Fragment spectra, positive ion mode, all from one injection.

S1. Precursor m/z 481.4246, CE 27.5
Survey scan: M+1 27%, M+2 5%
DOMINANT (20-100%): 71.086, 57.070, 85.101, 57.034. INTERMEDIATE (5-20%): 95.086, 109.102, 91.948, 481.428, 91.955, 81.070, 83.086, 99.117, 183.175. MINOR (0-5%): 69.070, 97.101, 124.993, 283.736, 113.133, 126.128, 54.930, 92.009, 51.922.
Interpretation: Ion formula probably C30H57O4+. Eluted at 1197 s.
Peak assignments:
- 57.034: C3H5O+
- 57.070: C4H9+
- 69.070: C5H9+
- 71.086: C5H11+
- 81.070: C6H9+
- 83.086: C6H11+
- 85.101: C6H13+
- 95.086: C7H11+
- 99.117: C7H15+
- 109.102: C8H13+
- 183.175: C12H23O+
- 481.428: C30H57O4+ (precursor)

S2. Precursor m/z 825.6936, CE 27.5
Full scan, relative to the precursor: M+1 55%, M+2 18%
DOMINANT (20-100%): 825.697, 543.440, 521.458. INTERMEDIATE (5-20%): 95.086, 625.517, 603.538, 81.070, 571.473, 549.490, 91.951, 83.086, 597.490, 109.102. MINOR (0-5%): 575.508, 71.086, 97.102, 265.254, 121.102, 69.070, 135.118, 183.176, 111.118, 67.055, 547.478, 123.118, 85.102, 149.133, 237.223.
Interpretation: Ion C51H94NaO6+, likely [M+Na]+ of C51H94O6; structure open. Likely class: Glycerolipids. Confidence 0.91. Eluted at 1210 s.
Peak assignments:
- 67.055: C5H7+
- 69.070: C5H9+
- 71.086: C5H11+
- 81.070: C6H9+
- 83.086: C6H11+
- 85.102: C6H13+
- 95.086: C7H11+
- 97.102: C7H13+
- 109.102: C8H13+
- 111.118: C8H15+
- 121.102: C9H13+
- 123.118: C9H15+
- 135.118: C10H15+
- 149.133: C11H17+
- 183.176: C12H23O+
- 237.223: C16H29O+
- 265.254: C18H33O+
- 547.478: C35H63O4+
- 597.490: C37H66NaO4+
- 625.517: C39H70NaO4+
- 825.697: C51H94NaO6+ (precursor)

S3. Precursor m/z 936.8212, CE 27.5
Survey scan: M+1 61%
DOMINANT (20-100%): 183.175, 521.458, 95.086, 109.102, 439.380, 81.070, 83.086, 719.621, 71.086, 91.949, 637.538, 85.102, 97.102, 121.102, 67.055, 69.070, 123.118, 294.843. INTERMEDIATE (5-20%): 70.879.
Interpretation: Ion C57H110NO8+, likely [M+NH4]+ of C57H106O8; structure open. Likely class: Glycerolipids. Confidence 0.96. Eluted at 1210 s.
Peak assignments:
- 67.055: C5H7+
- 69.070: C5H9+
- 71.086: C5H11+
- 81.070: C6H9+
- 83.086: C6H11+
- 85.102: C6H13+
- 95.086: C7H11+
- 97.102: C7H13+
- 109.102: C8H13+
- 121.102: C9H13+
- 123.118: C9H15+
- 183.175: C12H23O+
- 439.380: C27H51O4+
- 521.458: C33H61O4+
- 637.538: C39H73O6+
- 719.621: C45H83O6+

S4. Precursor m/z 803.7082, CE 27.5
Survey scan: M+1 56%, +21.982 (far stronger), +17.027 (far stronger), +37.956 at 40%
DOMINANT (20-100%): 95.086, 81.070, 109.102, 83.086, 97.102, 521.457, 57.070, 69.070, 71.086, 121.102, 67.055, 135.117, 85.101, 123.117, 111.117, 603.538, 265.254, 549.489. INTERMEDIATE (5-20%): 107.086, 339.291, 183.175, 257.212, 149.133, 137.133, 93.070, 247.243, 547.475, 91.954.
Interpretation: Ion C51H95O6+, likely [M+H]+ of C51H94O6; structure open. Likely class: Glycerolipids. Confidence 0.95. Eluted at 1213 s.
Peak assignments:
- 57.070: C4H9+
- 67.055: C5H7+
- 69.070: C5H9+
- 71.086: C5H11+
- 81.070: C6H9+
- 83.086: C6H11+
- 85.101: C6H13+
- 93.070: C7H9+
- 95.086: C7H11+
- 97.102: C7H13+
- 107.086: C8H11+
- 109.102: C8H13+
- 111.117: C8H15+
- 121.102: C9H13+
- 123.117: C9H15+
- 135.117: C10H15+
- 137.133: C10H17+
- 149.133: C11H17+
- 183.175: C12H23O+
- 247.243: C18H31+
- 257.212: C15H29O3+
- 265.254: C18H33O+
- 339.291: C21H39O3+
- 521.457: C33H61O4+
- 547.475: C35H63O4+
- 549.489: C35H65O4+
- 603.538: C39H71O4+

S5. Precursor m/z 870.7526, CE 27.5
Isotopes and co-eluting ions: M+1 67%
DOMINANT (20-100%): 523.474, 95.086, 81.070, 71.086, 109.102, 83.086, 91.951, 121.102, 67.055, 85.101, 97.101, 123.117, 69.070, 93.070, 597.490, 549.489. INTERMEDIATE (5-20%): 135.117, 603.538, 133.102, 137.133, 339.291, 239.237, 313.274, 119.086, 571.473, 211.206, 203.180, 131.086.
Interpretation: Ion C55H100NO6+, likely [M+NH4]+ of C55H96O6; structure open. Likely class: Glycerolipids. Confidence 0.95. Eluted at 1219 s.
Peak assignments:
- 67.055: C5H7+
- 69.070: C5H9+
- 71.086: C5H11+
- 81.070: C6H9+
- 83.086: C6H11+
- 85.101: C6H13+
- 93.070: C7H9+
- 95.086: C7H11+
- 97.101: C7H13+
- 109.102: C8H13+
- 119.086: C9H11+
- 121.102: C9H13+
- 123.117: C9H15+
- 131.086: C10H11+
- 133.102: C10H13+
- 135.117: C10H15+
- 137.133: C10H17+
- 203.180: C15H23+
- 211.206: C14H27O+
- 239.237: C16H31O+
- 313.274: C19H37O3+
- 339.291: C21H39O3+
- 523.474: C33H63O4+
- 549.489: C35H65O4+
- 571.473: C37H63O4+
- 597.490: C39H65O4+
- 603.538: C39H71O4+

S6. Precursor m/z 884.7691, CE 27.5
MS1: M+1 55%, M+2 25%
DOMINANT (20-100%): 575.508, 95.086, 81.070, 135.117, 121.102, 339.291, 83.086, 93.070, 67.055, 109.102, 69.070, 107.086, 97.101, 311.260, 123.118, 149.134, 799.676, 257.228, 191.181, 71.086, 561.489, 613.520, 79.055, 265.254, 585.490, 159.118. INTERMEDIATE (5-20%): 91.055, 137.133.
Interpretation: Lipid: TG 53:5 (C56H98O6, [M+NH4]+). Eluted at 1219 s.
Peak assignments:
- 67.055: C5H7+
- 69.070: C5H9+
- 71.086: C5H11+
- 79.055: C6H7+
- 81.070: C6H9+
- 83.086: C6H11+
- 91.055: C7H7+
- 93.070: C7H9+
- 95.086: C7H11+
- 97.101: C7H13+
- 107.086: C8H11+
- 109.102: C8H13+
- 121.102: C9H13+
- 123.118: C9H15+
- 135.117: C10H15+
- 137.133: C10H17+
- 149.134: C11H17+
- 159.118: C12H15+
- 191.181: C14H23+
- 257.228: C19H29+
- 265.254: C18H33O+
- 311.260: C19H35O3+
- 339.291: C21H39O3+
- 561.489: C36H65O4+
- 575.508: C37H67O4+
- 585.490: C38H65O4+
- 613.520: C40H69O4+
- 799.676: C51H91O6+ loss of C5H11N

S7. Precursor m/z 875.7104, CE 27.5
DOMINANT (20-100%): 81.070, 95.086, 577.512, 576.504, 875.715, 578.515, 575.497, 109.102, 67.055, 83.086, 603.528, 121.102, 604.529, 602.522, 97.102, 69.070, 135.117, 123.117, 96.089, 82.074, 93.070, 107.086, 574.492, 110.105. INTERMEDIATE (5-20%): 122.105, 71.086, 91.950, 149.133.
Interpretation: Ion formula probably C55H96NaO6+. Eluted at 1221 s.
Peak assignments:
- 67.055: C5H7+
- 69.070: C5H9+
- 71.086: C5H11+
- 81.070: C6H9+
- 83.086: C6H11+
- 93.070: C7H9+
- 95.086: C7H11+
- 97.102: C7H13+
- 107.086: C8H11+
- 109.102: C8H13+
- 121.102: C9H13+
- 123.117: C9H15+
- 135.117: C10H15+
- 149.133: C11H17+
- 875.715: C55H96NaO6+ (precursor)

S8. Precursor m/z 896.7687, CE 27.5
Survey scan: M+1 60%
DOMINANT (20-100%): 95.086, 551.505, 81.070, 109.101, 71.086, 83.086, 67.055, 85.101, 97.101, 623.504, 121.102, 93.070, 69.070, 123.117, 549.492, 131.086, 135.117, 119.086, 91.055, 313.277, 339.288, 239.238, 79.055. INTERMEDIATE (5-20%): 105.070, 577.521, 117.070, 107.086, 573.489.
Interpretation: Ion formula C57H102NO6+; adduct and structure open. Likely class: Glycerolipids. Confidence 1.00. Eluted at 1226 s.
Peak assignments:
- 67.055: C5H7+
- 69.070: C5H9+
- 71.086: C5H11+
- 79.055: C6H7+
- 81.070: C6H9+
- 83.086: C6H11+
- 85.101: C6H13+
- 91.055: C7H7+
- 93.070: C7H9+
- 95.086: C7H11+
- 97.101: C7H13+
- 105.070: C8H9+
- 107.086: C8H11+
- 109.101: C8H13+
- 117.070: C9H9+
- 119.086: C9H11+
- 121.102: C9H13+
- 123.117: C9H15+
- 131.086: C10H11+
- 135.117: C10H15+
- 239.238: C16H31O+
- 313.277: C19H37O3+
- 339.288: C21H39O3+
- 551.505: C35H67O4+
- 573.489: C37H65O4+
- 577.521: C37H69O4+
- 623.504: C41H67O4+

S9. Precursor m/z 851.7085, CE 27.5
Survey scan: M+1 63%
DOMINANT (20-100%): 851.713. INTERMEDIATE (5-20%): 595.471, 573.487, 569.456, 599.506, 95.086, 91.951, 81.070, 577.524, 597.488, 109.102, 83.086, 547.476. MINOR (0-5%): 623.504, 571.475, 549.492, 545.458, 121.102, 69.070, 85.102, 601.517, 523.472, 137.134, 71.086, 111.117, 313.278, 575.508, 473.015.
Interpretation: Ion C53H96NaO6+, likely [M+Na]+ of C53H96O6; structure open. Likely class: Glycerolipids. Confidence 0.92. Eluted at 1229 s.
Peak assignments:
- 69.070: C5H9+
- 71.086: C5H11+
- 81.070: C6H9+
- 83.086: C6H11+
- 85.102: C6H13+
- 95.086: C7H11+
- 109.102: C8H13+
- 111.117: C8H15+
- 121.102: C9H13+
- 137.134: C10H17+
- 313.278: C19H37O3+
- 577.524: C37H69O4+
- 595.471: C37H64NaO4+
- 623.504: C39H68NaO4+
- 851.713: C53H96NaO6+ (precursor)

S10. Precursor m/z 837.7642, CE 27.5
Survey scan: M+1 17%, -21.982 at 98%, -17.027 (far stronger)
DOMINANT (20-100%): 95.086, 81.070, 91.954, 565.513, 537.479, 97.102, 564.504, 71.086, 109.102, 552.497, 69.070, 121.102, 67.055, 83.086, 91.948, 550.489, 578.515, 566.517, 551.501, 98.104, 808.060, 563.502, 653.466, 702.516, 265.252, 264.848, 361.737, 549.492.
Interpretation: Ion formula C51H101N2O6+; adduct and structure open. Another ion of the same compound would help confirm this. Confidence 0.97. Eluted at 1229 s.
Peak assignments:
- 67.055: C5H7+
- 69.070: C5H9+
- 71.086: C5H11+
- 81.070: C6H9+
- 83.086: C6H11+
- 95.086: C7H11+
- 97.102: C7H13+
- 109.102: C8H13+
- 121.102: C9H13+
- 265.252: C18H33O+
- 549.492: C35H65O4+
- 550.489: C34H64NO4+
- 551.501: C35H67O4+
- 552.497: C34H66NO4+
- 564.504: C35H66NO4+
- 578.515: C36H68NO4+

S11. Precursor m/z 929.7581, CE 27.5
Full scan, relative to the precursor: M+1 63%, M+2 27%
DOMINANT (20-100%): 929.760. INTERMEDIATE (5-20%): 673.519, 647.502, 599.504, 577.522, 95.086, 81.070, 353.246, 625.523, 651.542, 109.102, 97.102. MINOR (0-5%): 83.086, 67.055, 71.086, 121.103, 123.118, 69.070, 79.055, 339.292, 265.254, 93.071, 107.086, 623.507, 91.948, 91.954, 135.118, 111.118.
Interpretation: Ion formula probably C59H102NaO6+. Eluted at 1246 s.
Peak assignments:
- 67.055: C5H7+
- 69.070: C5H9+
- 71.086: C5H11+
- 79.055: C6H7+
- 81.070: C6H9+
- 83.086: C6H11+
- 93.071: C7H9+
- 95.086: C7H11+
- 97.102: C7H13+
- 107.086: C8H11+
- 109.102: C8H13+
- 111.118: C8H15+
- 121.103: C9H13+
- 123.118: C9H15+
- 135.118: C10H15+
- 265.254: C18H33O+
- 339.292: C21H39O3+
- 651.542: C43H71O4+
- 673.519: C43H70NaO4+
- 929.760: C59H102NaO6+ (precursor)

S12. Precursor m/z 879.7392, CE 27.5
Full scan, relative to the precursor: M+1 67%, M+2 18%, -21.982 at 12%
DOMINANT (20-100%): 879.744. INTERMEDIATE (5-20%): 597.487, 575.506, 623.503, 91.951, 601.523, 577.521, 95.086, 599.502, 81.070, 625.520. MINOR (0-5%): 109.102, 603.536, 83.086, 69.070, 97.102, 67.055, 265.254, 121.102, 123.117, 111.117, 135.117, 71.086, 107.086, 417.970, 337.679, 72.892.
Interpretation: Ion C55H100NaO6+, likely [M+Na]+ of C55H100O6; structure open. Likely class: Glycerolipids. Confidence 0.93. Eluted at 1248 s.
Peak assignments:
- 67.055: C5H7+
- 69.070: C5H9+
- 71.086: C5H11+
- 81.070: C6H9+
- 83.086: C6H11+
- 95.086: C7H11+
- 97.102: C7H13+
- 107.086: C8H11+
- 109.102: C8H13+
- 111.117: C8H15+
- 121.102: C9H13+
- 123.117: C9H15+
- 135.117: C10H15+
- 265.254: C18H33O+
- 623.503: C39H68NaO4+
- 879.744: C55H100NaO6+ (precursor)

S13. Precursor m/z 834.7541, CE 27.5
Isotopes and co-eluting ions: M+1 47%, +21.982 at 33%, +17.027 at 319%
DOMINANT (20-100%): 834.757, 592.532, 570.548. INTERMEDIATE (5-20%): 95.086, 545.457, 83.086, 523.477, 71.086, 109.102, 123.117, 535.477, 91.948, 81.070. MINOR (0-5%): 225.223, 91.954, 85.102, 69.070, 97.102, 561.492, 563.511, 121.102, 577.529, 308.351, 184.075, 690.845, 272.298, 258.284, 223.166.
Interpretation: Ion formula C52H100NO6+; adduct and structure open. Likely class: Glycerolipids. Confidence 0.92. Eluted at 1251 s.
Peak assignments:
- 69.070: C5H9+
- 71.086: C5H11+
- 81.070: C6H9+
- 83.086: C6H11+
- 85.102: C6H13+
- 95.086: C7H11+
- 97.102: C7H13+
- 109.102: C8H13+
- 121.102: C9H13+
- 123.117: C9H15+
- 184.075: C12H10NO+
- 225.223: C15H29O+
- 523.477: C33H63O4+
- 535.477: C34H63O4+
- 561.492: C36H65O4+
- 570.548: C35H72NO4+
- 592.532: C37H70NO4+
- 834.757: C52H100NO6+ (precursor)

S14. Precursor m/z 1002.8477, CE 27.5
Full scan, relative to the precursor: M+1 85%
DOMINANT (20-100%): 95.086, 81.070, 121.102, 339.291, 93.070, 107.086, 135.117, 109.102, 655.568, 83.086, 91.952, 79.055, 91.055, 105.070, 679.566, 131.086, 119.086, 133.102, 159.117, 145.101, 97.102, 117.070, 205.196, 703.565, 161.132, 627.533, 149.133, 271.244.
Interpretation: Lipid: TG 62:9 (C65H108O6, [M+NH4]+). Eluted at 1251 s.
Peak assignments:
- 79.055: C6H7+
- 81.070: C6H9+
- 83.086: C6H11+
- 91.055: C7H7+
- 93.070: C7H9+
- 95.086: C7H11+
- 97.102: C7H13+
- 105.070: C8H9+
- 107.086: C8H11+
- 109.102: C8H13+
- 117.070: C9H9+
- 119.086: C9H11+
- 121.102: C9H13+
- 131.086: C10H11+
- 133.102: C10H13+
- 135.117: C10H15+
- 145.101: C11H13+
- 149.133: C11H17+
- 159.117: C12H15+
- 161.132: C12H17+
- 205.196: C15H25+
- 271.244: C20H31+
- 339.291: C21H39O3+
- 627.533: C41H71O4+
- 655.568: C43H75O4+
- 679.566: C45H75O4+
- 703.565: C47H75O4+

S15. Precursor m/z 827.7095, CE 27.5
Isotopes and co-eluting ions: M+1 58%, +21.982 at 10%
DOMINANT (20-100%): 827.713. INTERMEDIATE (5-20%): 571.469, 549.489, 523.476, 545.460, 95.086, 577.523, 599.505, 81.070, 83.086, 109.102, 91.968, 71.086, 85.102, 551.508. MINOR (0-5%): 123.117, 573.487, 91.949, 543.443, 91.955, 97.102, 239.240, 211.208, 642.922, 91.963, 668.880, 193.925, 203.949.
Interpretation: Ion C51H96NaO6+, likely [M+Na]+ of C51H96O6; structure open. Likely class: Glycerolipids. Confidence 0.90. Eluted at 1253 s.
Peak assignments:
- 71.086: C5H11+
- 81.070: C6H9+
- 83.086: C6H11+
- 85.102: C6H13+
- 95.086: C7H11+
- 97.102: C7H13+
- 109.102: C8H13+
- 123.117: C9H15+
- 211.208: C14H27O+
- 239.240: C16H31O+
- 543.443: C33H60NaO4+
- 551.508: C35H67O4+
- 571.469: C35H64NaO4+
- 599.505: C37H68NaO4+
- 827.713: C51H96NaO6+ (precursor)

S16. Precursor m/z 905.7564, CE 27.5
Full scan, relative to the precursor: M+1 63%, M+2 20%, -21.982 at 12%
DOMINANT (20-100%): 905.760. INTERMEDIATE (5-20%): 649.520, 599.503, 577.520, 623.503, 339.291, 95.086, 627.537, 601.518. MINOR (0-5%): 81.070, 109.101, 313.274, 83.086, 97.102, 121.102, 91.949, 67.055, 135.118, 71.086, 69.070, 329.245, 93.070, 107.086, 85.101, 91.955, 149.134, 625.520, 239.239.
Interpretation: Ion C57H102NaO6+, likely [M+Na]+ of C57H102O6; structure open. Likely class: Glycerolipids. Confidence 0.91. Eluted at 1256 s.
Peak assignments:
- 67.055: C5H7+
- 69.070: C5H9+
- 71.086: C5H11+
- 81.070: C6H9+
- 83.086: C6H11+
- 85.101: C6H13+
- 93.070: C7H9+
- 95.086: C7H11+
- 97.102: C7H13+
- 107.086: C8H11+
- 109.101: C8H13+
- 121.102: C9H13+
- 135.118: C10H15+
- 149.134: C11H17+
- 239.239: C16H31O+
- 313.274: C19H37O3+
- 329.245: C20H34NaO2+
- 649.520: C41H70NaO4+
- 905.760: C57H102NaO6+ (precursor)

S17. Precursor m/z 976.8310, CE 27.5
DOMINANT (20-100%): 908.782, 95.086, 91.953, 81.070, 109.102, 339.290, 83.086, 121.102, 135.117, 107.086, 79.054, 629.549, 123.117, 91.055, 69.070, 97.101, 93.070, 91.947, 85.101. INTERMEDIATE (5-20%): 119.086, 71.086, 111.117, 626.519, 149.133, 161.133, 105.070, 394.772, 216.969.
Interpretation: Ion formula C63H110NO6+; adduct and structure open. Likely class: Glycerolipids. Confidence 0.96. Eluted at 1259 s.
Peak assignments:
- 69.070: C5H9+
- 71.086: C5H11+
- 79.054: C6H7+
- 81.070: C6H9+
- 83.086: C6H11+
- 85.101: C6H13+
- 91.055: C7H7+
- 93.070: C7H9+
- 95.086: C7H11+
- 97.101: C7H13+
- 105.070: C8H9+
- 107.086: C8H11+
- 109.102: C8H13+
- 111.117: C8H15+
- 119.086: C9H11+
- 121.102: C9H13+
- 123.117: C9H15+
- 135.117: C10H15+
- 149.133: C11H17+
- 161.133: C12H17+
- 339.290: C21H39O3+
- 626.519: C40H68NO4+
- 629.549: C41H73O4+
- 908.782: C62H102NO3+ loss of CH8O3

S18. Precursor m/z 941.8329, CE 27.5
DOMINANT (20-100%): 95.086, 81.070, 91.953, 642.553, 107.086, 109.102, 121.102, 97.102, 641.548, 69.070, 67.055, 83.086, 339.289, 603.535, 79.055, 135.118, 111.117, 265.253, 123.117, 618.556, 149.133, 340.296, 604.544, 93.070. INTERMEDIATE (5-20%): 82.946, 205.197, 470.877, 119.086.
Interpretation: Ion formula C59H109N2O6+; adduct and structure open. Another ion of the same compound would help confirm this. Confidence 0.91. Eluted at 1262 s.
Peak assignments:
- 67.055: C5H7+
- 69.070: C5H9+
- 79.055: C6H7+
- 81.070: C6H9+
- 83.086: C6H11+
- 93.070: C7H9+
- 95.086: C7H11+
- 97.102: C7H13+
- 107.086: C8H11+
- 109.102: C8H13+
- 111.117: C8H15+
- 119.086: C9H11+
- 121.102: C9H13+
- 123.117: C9H15+
- 135.118: C10H15+
- 149.133: C11H17+
- 205.197: C15H25+
- 265.253: C18H33O+
- 339.289: C21H39O3+
- 642.553: C41H72NO4+

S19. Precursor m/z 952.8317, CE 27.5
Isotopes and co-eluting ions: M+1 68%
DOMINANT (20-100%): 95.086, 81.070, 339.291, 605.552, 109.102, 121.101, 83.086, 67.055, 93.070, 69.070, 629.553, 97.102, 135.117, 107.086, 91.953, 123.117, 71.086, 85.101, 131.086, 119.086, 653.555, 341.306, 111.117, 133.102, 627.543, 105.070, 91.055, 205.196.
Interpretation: Ion formula C61H110NO6+; adduct and structure open. Likely class: Glycerolipids. Confidence 1.00. Eluted at 1270 s.
Peak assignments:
- 67.055: C5H7+
- 69.070: C5H9+
- 71.086: C5H11+
- 81.070: C6H9+
- 83.086: C6H11+
- 85.101: C6H13+
- 91.055: C7H7+
- 93.070: C7H9+
- 95.086: C7H11+
- 97.102: C7H13+
- 105.070: C8H9+
- 107.086: C8H11+
- 109.102: C8H13+
- 111.117: C8H15+
- 119.086: C9H11+
- 121.101: C9H13+
- 123.117: C9H15+
- 131.086: C10H11+
- 133.102: C10H13+
- 135.117: C10H15+
- 205.196: C15H25+
- 339.291: C21H39O3+
- 341.306: C21H41O3+
- 605.552: C39H73O4+
- 629.553: C41H73O4+
- 653.555: C43H73O4+

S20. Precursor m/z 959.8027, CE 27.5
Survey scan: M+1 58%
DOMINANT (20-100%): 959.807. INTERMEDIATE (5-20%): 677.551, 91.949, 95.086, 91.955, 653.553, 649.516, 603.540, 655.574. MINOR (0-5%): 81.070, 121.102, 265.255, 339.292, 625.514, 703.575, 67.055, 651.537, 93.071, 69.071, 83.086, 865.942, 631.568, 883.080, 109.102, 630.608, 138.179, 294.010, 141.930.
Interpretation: Ion formula probably C61H108NaO6+. Eluted at 1273 s.
Peak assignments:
- 67.055: C5H7+
- 69.071: C5H9+
- 81.070: C6H9+
- 83.086: C6H11+
- 93.071: C7H9+
- 95.086: C7H11+
- 109.102: C8H13+
- 121.102: C9H13+
- 265.255: C18H33O+
- 339.292: C21H39O3+
- 625.514: C39H70NaO4+
- 655.574: C43H75O4+
- 959.807: C61H108NaO6+ (precursor)

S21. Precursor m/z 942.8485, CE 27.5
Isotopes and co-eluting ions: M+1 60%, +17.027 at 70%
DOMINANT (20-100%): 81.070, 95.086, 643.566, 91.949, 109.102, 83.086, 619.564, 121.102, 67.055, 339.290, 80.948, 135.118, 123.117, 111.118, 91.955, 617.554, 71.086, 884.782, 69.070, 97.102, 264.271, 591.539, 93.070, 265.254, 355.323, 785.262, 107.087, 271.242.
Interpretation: Ion formula C60H112NO6+; adduct and structure open. Likely class: Glycerolipids. Confidence 0.99. Eluted at 1284 s.
Peak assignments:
- 67.055: C5H7+
- 69.070: C5H9+
- 71.086: C5H11+
- 81.070: C6H9+
- 83.086: C6H11+
- 93.070: C7H9+
- 95.086: C7H11+
- 97.102: C7H13+
- 107.087: C8H11+
- 109.102: C8H13+
- 111.118: C8H15+
- 121.102: C9H13+
- 123.117: C9H15+
- 135.118: C10H15+
- 264.271: C18H34N+
- 265.254: C18H33O+
- 271.242: C20H31+
- 339.290: C21H39O3+
- 355.323: C22H43O3+
- 591.539: C38H71O4+
- 617.554: C40H73O4+
- 619.564: C40H75O4+
- 643.566: C42H75O4+

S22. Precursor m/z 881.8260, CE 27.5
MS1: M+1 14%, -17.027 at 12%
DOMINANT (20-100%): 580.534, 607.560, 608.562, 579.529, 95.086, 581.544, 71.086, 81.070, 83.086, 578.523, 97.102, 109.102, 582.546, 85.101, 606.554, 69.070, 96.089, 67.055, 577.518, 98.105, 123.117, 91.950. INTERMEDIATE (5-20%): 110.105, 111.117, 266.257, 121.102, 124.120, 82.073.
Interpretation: Ion formula C54H109N2O6+; adduct and structure open. Another ion of the same compound would help confirm this. Confidence 0.94. Eluted at 1286 s.
Peak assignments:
- 67.055: C5H7+
- 69.070: C5H9+
- 71.086: C5H11+
- 81.070: C6H9+
- 83.086: C6H11+
- 85.101: C6H13+
- 95.086: C7H11+
- 97.102: C7H13+
- 109.102: C8H13+
- 111.117: C8H15+
- 121.102: C9H13+
- 123.117: C9H15+
- 577.518: C32H69N2O6+
- 580.534: C36H70NO4+
- 582.546: C36H72NO4+
- 608.562: C38H74NO4+

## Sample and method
Species: Mus musculus
Mass spectrometer: Thermo Q Exactive Orbitrap
Sample: treatment: vehicle; medium: linoleic acid-enriched diet; material: blood plasma; chromatography: Reversed phase; Thermo Acclaim C30 (150 x 2.1mm,3um); sample source: Plasma; diet: LA
Study: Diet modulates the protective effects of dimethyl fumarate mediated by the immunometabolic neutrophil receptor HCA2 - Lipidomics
